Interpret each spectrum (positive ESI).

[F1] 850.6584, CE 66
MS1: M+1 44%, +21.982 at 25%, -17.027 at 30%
124.9981 , 21 C2H6O4P+; 184.0706 , 100 C9H12O4+•
Interpretation: Lipid: PC O-42:5 (C50H92NO7P, [M+H]+). Retention 11.6 min.

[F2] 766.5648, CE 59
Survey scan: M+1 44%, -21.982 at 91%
104.1056 , 8 C5H14NO+; 124.9983 , 33 C2H6O4P+; 126.0012 , 4; 184.0706 , 100 C9H12O4+•
185.0779 , 9; 186.0723 , 4; 187.0690 , 5
Interpretation: Level 3: PC O-36:5 | C44H80NO7P | [M+H]+. Retention 11.3 min.

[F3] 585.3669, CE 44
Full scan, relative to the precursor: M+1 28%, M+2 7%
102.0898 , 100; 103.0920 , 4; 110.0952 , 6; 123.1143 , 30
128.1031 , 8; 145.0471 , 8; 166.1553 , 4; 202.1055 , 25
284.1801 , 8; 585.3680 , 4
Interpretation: No confident match or formula. Retention 5.9 min.

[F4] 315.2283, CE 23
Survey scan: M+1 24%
107.0834 , 3; 109.0634 , 100 C7H9O+; 109.1001 , 5 C8H13+; 110.0671 , 4
121.0989 , 4; 123.0790 , 10 C8H11O+; 159.1144 , 4; 163.1105 , 3
279.2069 , 5 C21H27+ loss of 2 H2O; 315.2277 , 11 C21H31O2+ precursor
Interpretation: Composition C21H31O2+; not identified further. Class: Steroids and steroid derivatives. Retention 7.4 min.

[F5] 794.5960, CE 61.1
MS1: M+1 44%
104.1054 , 6 C5H14NO+; 124.9981 , 11 C2H6O4P+; 184.0711 , 100 C5H15NO4P+; 185.0741 , 6
Interpretation: Likely formula C46H84NO7P ([M+H]+, ion C46H85NO7P+). Class: Glycerophospholipids. Retention 15.2 min.

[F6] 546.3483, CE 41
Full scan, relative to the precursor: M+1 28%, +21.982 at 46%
104.1058 , 73 C5H14NO+; 124.9992 , 15 C2H6O4P+; 146.9812 , 4; 166.0604 , 5 C5H13NO3P+
184.0711 , 100 C5H15NO4P+
Interpretation: Likely formula C28H52NO7P ([M+H]+, ion C28H53NO7P+). Class: Glycerophospholipids. Retention 9.2 min.

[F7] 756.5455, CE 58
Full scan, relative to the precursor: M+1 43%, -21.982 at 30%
124.9985 , 23 C2H6O4P+; 166.0604 , 3; 184.0705 , 100 C9H12O4+•; 295.3135 , 3
321.3272 , 4
Interpretation: [M+H]+ of PC 34:3, C42H78NO8P (rule-based lipid annotation). Only the total of carbons and double bonds is known. Retention 11.1 min.

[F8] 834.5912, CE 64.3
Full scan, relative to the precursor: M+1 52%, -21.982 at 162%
104.1038 , 4; 105.0675 , 4; 124.9964 , 25; 146.9788 , 12
172.1149 , 4; 184.0706 , 100 C9H12O4+•; 185.0760 , 4; 377.1919 , 4
Interpretation: Composition C48H85NO8P+; not identified further. Class: Glycerophospholipids. Retention 13.4 min.

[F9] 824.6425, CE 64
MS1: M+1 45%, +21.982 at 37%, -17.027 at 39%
104.1049 , 3; 124.9982 , 22 C2H6O4P+; 166.0588 , 4; 184.0707 , 100 C9H12O4+•
185.0732 , 6
Interpretation: Lipid: PC O-40:4 (C48H90NO7P, [M+H]+). Retention 11.6 min.

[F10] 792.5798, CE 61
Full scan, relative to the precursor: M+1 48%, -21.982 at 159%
124.9982 , 24 C2H6O4P+; 126.0008 , 5; 184.0704 , 100 C9H12O4+•; 185.0741 , 25
186.0751 , 13
Interpretation: Composition C46H83NO7P+; not identified further. Class: Glycerophospholipids. Retention 11.4 min.

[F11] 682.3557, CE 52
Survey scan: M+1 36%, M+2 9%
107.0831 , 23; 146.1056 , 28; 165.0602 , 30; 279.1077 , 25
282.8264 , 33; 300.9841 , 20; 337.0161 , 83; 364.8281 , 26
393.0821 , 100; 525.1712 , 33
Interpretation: Unknown. Retention 14.0 min.

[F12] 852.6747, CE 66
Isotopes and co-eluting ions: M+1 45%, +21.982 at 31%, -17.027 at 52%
109.0994 , 11 C8H13+; 124.9980 , 23 C2H6O4P+; 184.0702 , 100; 185.0760 , 4
Interpretation: Lipid: PC O-42:4 (C50H94NO7P, [M+H]+). Retention 11.9 min.

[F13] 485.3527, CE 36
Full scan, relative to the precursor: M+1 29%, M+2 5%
102.0899 , 100 C5H12NO+; 103.0926 , 7; 123.1145 , 10; 128.1054 , 7 C7H14NO+
302.1920 , 6 C15H28NO5+; 485.3492 , 3 C26H49N2O6+ precursor
Interpretation: Likely formula C26H48N2O6 ([M+H]+, ion C26H49N2O6+). Class: Piperidines. Retention 5.4 min.
Chance of each structure for C26H48N2O6 [M+H]+: 60% CC1(C)CC(OC(=O)CCC(=O)OC2CC(C)(C)N(CCO)C(C)(C)C2)CC(C)(C)N1CCO; 4% CCON1C(C)(C)CC(OC(=O)CCC(=O)OC2CC(C)(C)N(OCC)C(C)(C)C2)CC1(C)C; 36% none of these

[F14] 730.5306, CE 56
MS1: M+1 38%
124.9981 , 15 C2H6O4P+; 184.0710 , 100 C5H15NO4P+
Interpretation: phosphatidylcholine; PC 32:2; C40H76NO8P; [M+H]+. Retention 10.8 min.

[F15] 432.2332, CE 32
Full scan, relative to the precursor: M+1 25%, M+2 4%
101.0580 , 4 C5H9O2+; 105.0681 , 100 C8H9+; 111.0422 , 6 C6H7O2+; 119.0474 , 5 C8H7O+
121.0627 , 40
Interpretation: Likely formula C24H30O6 ([M+NH4]+, ion C24H34NO6+). Retention 5.9 min.

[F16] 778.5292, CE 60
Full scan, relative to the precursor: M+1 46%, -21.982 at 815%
104.1063 , 9 C5H14NO+; 107.0822 , 3; 124.9971 , 15; 184.0708 , 100 C5H15NO4P+
Interpretation: Likely formula C44H76NO8P ([M+H]+, ion C44H77NO8P+). Class: Glycerophospholipids. Retention 10.9 min.

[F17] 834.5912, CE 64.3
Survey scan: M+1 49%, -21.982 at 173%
104.1069 , 7 C5H14NO+; 124.9981 , 33 C2H6O4P+; 133.0959 , 5; 146.9793 , 11
163.0143 , 6 C5H8O4P+; 166.0595 , 5; 184.0706 , 100 C9H12O4+•; 185.0764 , 5
262.2419 , 6; 335.0818 , 6
Interpretation: Composition C48H85NO8P+; not identified further. Class: Glycerophospholipids. Retention 15.1 min.

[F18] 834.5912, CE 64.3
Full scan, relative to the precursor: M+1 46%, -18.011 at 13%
104.1056 , 5 C5H14NO+; 124.9973 , 22; 166.0600 , 4; 184.0706 , 100 C9H12O4+•
185.0733 , 3
Interpretation: phosphatidylcholine; PC 40:6; C48H84NO8P; [M+H]+. Retention 11.1 min.

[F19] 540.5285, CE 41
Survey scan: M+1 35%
102.0906 , 19 C5H12NO+; 256.2607 , 100 C16H34NO+; 283.2592 , 30 C18H35O2+; 284.2628 , 4
284.2921 , 24 C18H38NO+; 302.3011 , 3; 311.2913 , 86 C20H39O2+; 312.2948 , 6
540.5270 , 6 C34H70NO3+ precursor
Interpretation: Composition C34H70NO3+; not identified further. Retention 10.8 min.

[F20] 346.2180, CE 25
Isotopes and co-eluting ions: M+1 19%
102.0902 , 100 C5H12NO+; 103.0926 , 4; 123.1149 , 19 C9H15+; 128.1043 , 9
145.0492 , 5 C6H9O4+; 346.2168 , 5 C17H32NO6+ precursor
Interpretation: Likely formula C17H31NO6 ([M+H]+, ion C17H32NO6+). Retention 4.1 min.
Chance of each structure for C17H31NO6 [M+H]+: 16% CC1(C)CC(OC(=O)CCC(=O)OCCO)CC(C)(C)N1CCO (in silico); 5% CC1(C)CC(OCCOC(=O)CCC(=O)O)CC(C)(C)N1CCO (in silico); 79% none of these

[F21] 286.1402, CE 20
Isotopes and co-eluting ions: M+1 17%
112.0739 , 7 C6H10NO+; 115.0524 , 12 C9H7+; 135.0412 , 23; 143.0472 , 11 C10H7O+
171.0412 , 13; 173.0570 , 6; 201.0521 , 100 C12H9O3+ loss of C5H11N; 202.0533 , 4
286.1380 , 11 C17H20NO3+ precursor
Interpretation: Composition C17H20NO3+; not identified further. Class: Benzodioxoles. Retention 7.2 min.

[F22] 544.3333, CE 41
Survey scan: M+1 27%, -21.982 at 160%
104.1059 , 76 C5H14NO+; 124.9976 , 23; 166.0607 , 4; 184.0709 , 100
Interpretation: Composition C26H52NNaO7P+; not identified further. Class: Glycerophospholipids. Another ion of the same compound would help confirm this. Retention 9.0 min.

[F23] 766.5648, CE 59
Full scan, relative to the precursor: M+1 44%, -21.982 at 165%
104.1061 , 5 C5H14NO+; 124.9985 , 28 C2H6O4P+; 184.0705 , 100 C9H12O4+•; 185.0740 , 23
186.0750 , 7
Interpretation: Composition C44H81NO7P+; not identified further. Class: Glycerophospholipids. Retention 11.7 min.

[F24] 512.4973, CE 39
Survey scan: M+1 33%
102.0899 , 16 C5H12NO+; 228.2276 , 10; 256.2605 , 100 C16H34NO+; 257.2640 , 8
274.2709 , 5 C16H36NO2+; 283.2253 , 3; 283.2600 , 99 C18H35O2+; 284.2625 , 11
311.2904 , 7 C20H39O2+; 512.4971 , 4 C32H66NO3+ precursor
Interpretation: Composition C32H66NO3+; not identified further. Class: Fatty Acyls. Retention 10.5 min.

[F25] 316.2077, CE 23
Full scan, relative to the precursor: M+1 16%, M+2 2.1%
102.0901 , 100 C5H12NO+; 115.0368 , 8; 123.1148 , 24; 128.1053 , 4
316.2067 , 6 C16H30NO5+ precursor
Interpretation: Likely formula C16H29NO5 ([M+H]+, ion C16H30NO5+). Class: Fatty Acyls. Retention 5.1 min.
Chance of each structure for C16H29NO5 [M+H]+: 8% COC(=O)CCC(=O)OCCN1C(C)(C)CC(O)CC1(C)C; 3% CC1(C)CC(OC(=O)CCCC(=O)O)CC(C)(C)N1CCO (in silico); 3% COC(=O)CCC(=O)OC1CC(C)(C)N(CCO)C(C)(C)C1 (in silico); 86% none of these

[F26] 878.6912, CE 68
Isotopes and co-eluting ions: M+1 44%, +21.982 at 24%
104.1053 , 6 C5H14NO+; 124.9973 , 14; 184.0708 , 100 C5H15NO4P+; 185.0727 , 3
Interpretation: [M+H]+ of PC O-44:5, C52H96NO7P (rule-based lipid annotation). Retention 11.8 min.

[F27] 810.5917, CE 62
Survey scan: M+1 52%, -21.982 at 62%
104.1061 , 5 C5H14NO+; 123.1144 , 3; 124.9963 , 20; 146.9782 , 6
166.0595 , 5; 184.0706 , 100 C9H12O4+•; 185.0725 , 6
Interpretation: Composition C46H85NO8P+; not identified further. Class: Glycerophospholipids. Retention 11.6 min.

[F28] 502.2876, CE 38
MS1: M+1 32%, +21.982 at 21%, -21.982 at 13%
104.1059 , 100 C5H14NO+; 105.0675 , 99; 107.0832 , 80; 119.0843 , 54 C9H11+
120.9640 , 86; 123.1148 , 45; 129.0514 , 48; 137.1301 , 53
159.1131 , 47; 161.1287 , 45
Interpretation: Level 4: C25H45NO7P+. Retention 8.3 min.

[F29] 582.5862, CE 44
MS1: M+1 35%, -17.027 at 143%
281.2901 , 9; 282.2753 , 100 C18H36NO+; 283.2791 , 4; 297.1176 , 6
Interpretation: Composition C36H76N3O2+; not identified further. Another ion of the same compound would help confirm this. Retention 13.4 min.

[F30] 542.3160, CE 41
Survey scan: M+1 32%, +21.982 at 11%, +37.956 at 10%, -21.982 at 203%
104.1053 , 98 C5H14NO+; 105.1091 , 4; 124.9989 , 15; 133.0837 , 5
146.9785 , 12; 165.0876 , 6 C8H14NaO2+; 166.0592 , 5; 184.0710 , 100
185.0740 , 6; 199.1644 , 7
Interpretation: Composition C26H50NNaO7P+; not identified further. Class: Glycerophospholipids. Retention 8.2 min.

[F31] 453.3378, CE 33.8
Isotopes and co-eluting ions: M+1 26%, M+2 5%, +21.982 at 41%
113.1056 , 18 C6H13N2+; 114.0894 , 100; 209.1605 , 59; 226.1879 , 28
228.1558 , 28; 322.2444 , 34 C18H32N3O2+; 323.2458 , 14; 435.3254 , 15
451.2451 , 19; 453.3353 , 26 C24H45N4O4+ precursor
Interpretation: Composition C24H45N4O4+; not identified further. Class: Lactams. Retention 6.3 min.

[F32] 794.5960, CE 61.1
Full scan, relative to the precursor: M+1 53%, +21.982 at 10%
124.9989 , 14 C2H6O4P+; 166.0620 , 3; 184.0707 , 100 C5H15NO4P+; 185.0739 , 4
Interpretation: Likely formula C46H84NO7P ([M+H]+, ion C46H85NO7P+). Class: Glycerophospholipids. Retention 13.7 min.

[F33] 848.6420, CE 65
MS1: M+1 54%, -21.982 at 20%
104.1057 , 3; 117.0675 , 4; 124.9964 , 15; 184.0709 , 100 C5H15NO4P+
185.0753 , 11
Interpretation: ether phosphatidylcholine; PC O-42:6; C50H90NO7P; [M+H]+. Retention 11.6 min.

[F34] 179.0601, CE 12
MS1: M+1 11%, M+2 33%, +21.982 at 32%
121.0210 , 15; 125.0133 , 100 C7H6Cl+ loss of C4H6; 126.0183 , 6; 129.0663 , 10
142.0731 , 5; 143.0828 , 8; 144.0906 , 17; 148.0724 , 5
151.0274 , 11; 179.0598 , 64 C11H12Cl+ precursor
Interpretation: Composition C11H12Cl+; not identified further. Possibly formed in the source. Retention 5.5 min.

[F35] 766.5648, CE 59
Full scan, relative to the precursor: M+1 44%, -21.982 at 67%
104.1064 , 3; 121.1006 , 3; 124.9981 , 17 C2H6O4P+; 126.0011 , 3
146.9782 , 5; 184.0709 , 100 C5H15NO4P+; 185.0736 , 12; 186.0728 , 5
299.0843 , 3
Interpretation: Composition C44H81NO7P+; not identified further. Class: Glycerophospholipids. Retention 14.5 min.

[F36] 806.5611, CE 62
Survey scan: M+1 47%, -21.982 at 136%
104.1092 , 5; 109.0938 , 5; 124.9993 , 18 C2H6O4P+; 146.9801 , 8
163.0085 , 3; 184.0706 , 100 C9H12O4+•; 224.0458 , 6 C10H11NO3P+
Interpretation: Composition C46H81NO8P+; not identified further. Class: Glycerophospholipids. Retention 15.6 min.

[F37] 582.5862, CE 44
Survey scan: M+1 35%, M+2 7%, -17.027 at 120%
281.2902 , 10; 282.2755 , 100 C18H36NO+; 299.3006 , 6
Interpretation: Composition C36H76N3O2+; not identified further. Another ion of the same compound would help confirm this. Retention 14.9 min.

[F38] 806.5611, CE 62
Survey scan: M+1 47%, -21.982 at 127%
105.0709 , 5; 124.9980 , 10 C2H6O4P+; 146.9781 , 14; 184.0705 , 100 C9H12O4+•
185.0737 , 4; 244.0152 , 4 C12H7NO3P+; 406.1554 , 3
Interpretation: Composition C46H81NO8P+; not identified further. Class: Glycerophospholipids. Retention 13.1 min.

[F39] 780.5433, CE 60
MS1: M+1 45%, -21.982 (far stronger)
100.0744 , 13 C5H10NO+; 104.1057 , 22 C5H14NO+; 119.0835 , 8; 124.9984 , 19
137.1276 , 8; 146.9798 , 50 C2H5NaO4P+; 166.0595 , 10; 174.0889 , 9 C11H12NO+
184.0706 , 100 C9H12O4+•; 304.1232 , 10
Interpretation: Composition C42H80NNaO8P+; not identified further. Class: Glycerophospholipids. Another ion of the same compound would help confirm this. Retention 16.4 min.

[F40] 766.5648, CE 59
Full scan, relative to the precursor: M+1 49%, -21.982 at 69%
100.0698 , 4; 102.1255 , 5; 104.1056 , 5 C5H14NO+; 105.1059 , 4
114.0889 , 4; 124.9971 , 24; 166.0583 , 6; 184.0708 , 100 C5H15NO4P+
185.0745 , 14; 525.1708 , 4
Interpretation: ether phosphatidylcholine; PC O-36:5; C44H80NO7P; [M+H]+. Retention 13.7 min.

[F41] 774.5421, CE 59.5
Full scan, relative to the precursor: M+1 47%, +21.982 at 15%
104.1061 , 4 C5H14NO+; 124.9969 , 16; 131.0824 , 4; 184.0707 , 100 C5H15NO4P+
185.0737 , 5
Interpretation: Tentative composition C45H77NO7P+. Another ion of the same compound would help confirm this. Retention 11.0 min.

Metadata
Species: Homo sapiens
Mass spectrometer: Agilent 6550 QTOF
This injection: material: follicular fluid; method: RPLC positive mode; fertility status: Control; sample source: Follicular fluid
Project: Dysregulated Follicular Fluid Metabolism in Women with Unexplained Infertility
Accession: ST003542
